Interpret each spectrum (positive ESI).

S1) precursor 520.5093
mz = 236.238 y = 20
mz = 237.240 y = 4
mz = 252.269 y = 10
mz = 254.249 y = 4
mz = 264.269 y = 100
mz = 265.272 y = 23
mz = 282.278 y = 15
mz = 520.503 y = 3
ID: Level 3: Cer 18:1;O2/16:0 | C34H67NO3 | [M+H-H2O]+. RT = 11.3 min

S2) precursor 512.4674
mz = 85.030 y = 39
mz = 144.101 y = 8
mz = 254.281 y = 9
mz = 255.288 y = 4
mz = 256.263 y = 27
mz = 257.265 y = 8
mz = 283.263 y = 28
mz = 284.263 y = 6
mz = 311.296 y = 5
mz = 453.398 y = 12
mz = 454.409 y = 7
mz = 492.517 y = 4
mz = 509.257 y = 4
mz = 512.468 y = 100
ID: CAR 24:0, C31H61NO4, [M+H]+; acylcarnitine by its class-specific fragments. The spectrum gives chain length, not branching or attachment site. RT = 12.0 min

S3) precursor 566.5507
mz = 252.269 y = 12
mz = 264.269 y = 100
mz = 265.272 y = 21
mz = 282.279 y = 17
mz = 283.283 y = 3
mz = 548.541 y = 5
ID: Head-group and chain ions give ceramide: Cer 18:1;O2/18:0, C36H71NO3, [M+H]+. RT = 12.0 min

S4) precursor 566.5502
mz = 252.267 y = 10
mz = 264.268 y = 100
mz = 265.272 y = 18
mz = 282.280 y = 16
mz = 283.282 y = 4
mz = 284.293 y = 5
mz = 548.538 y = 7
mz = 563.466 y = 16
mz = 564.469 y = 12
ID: Cer 18:1;O2/18:0, C36H71NO3, [M+H]+; ceramide by its class-specific fragments. Double-bond positions are not determined. RT = 11.9 min

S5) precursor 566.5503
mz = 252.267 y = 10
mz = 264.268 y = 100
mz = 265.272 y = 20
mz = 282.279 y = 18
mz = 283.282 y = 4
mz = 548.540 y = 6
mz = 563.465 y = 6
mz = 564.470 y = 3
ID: [M+H]+ of Cer 18:1;O2/18:0, C36H71NO3 (rule-based lipid annotation). RT = 11.9 min

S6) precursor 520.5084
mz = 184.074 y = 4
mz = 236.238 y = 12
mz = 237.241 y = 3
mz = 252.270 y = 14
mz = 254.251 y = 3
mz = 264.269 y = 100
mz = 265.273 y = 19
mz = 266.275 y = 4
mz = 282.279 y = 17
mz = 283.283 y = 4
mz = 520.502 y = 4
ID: Lipid: Cer 18:1;O2/16:0 (C34H67NO3, [M+H-H2O]+). RT = 11.3 min

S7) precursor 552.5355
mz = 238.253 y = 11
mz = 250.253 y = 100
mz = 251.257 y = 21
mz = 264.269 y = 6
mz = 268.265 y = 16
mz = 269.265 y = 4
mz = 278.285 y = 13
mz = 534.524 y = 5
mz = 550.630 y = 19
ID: Likely formula C35H69NO3 ([M+H]+, ion C35H70NO3+). Likely class: Sphingolipids. Confidence 0.99. RT = 11.6 min

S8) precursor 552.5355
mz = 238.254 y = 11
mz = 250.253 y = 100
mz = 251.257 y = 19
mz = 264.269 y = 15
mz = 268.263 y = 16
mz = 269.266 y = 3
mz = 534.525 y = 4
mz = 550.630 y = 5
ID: Likely formula C35H69NO3 ([M+H]+, ion C35H70NO3+). Likely class: Sphingolipids. Confidence 1.00. RT = 11.7 min

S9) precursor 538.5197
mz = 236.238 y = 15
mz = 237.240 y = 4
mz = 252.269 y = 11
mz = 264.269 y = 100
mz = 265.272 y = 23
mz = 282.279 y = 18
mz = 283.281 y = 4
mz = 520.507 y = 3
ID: Level 3: Cer 18:1;O2/16:0 | C34H67NO3 | [M+H]+. RT = 11.3 min

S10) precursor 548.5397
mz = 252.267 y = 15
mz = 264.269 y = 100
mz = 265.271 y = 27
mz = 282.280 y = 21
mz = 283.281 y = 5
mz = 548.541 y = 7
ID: Level 3: Cer 18:1;O2/18:0 | C36H71NO3 | [M+H-H2O]+. RT = 11.9 min

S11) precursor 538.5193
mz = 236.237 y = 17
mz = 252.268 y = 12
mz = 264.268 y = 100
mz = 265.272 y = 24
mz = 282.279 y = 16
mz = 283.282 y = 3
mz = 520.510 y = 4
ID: Level 3: Cer 18:1;O2/16:0 | C34H67NO3 | [M+H]+. RT = 11.3 min

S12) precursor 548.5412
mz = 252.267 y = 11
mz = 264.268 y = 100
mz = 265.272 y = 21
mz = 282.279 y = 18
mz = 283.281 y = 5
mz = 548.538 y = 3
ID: Fragments are those of a ceramide. Mass fits Cer 18:1;O2/18:0, C36H71NO3, as [M+H-H2O]+. Double-bond positions are not determined. RT = 12.0 min

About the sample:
Source given for the study: food metagenome
Instrument: maXis
Study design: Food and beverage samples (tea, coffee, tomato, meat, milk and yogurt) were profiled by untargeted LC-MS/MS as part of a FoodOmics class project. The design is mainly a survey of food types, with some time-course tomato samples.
Material: beef
Method: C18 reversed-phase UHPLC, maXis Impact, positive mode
Extract: ethanol
Dataset: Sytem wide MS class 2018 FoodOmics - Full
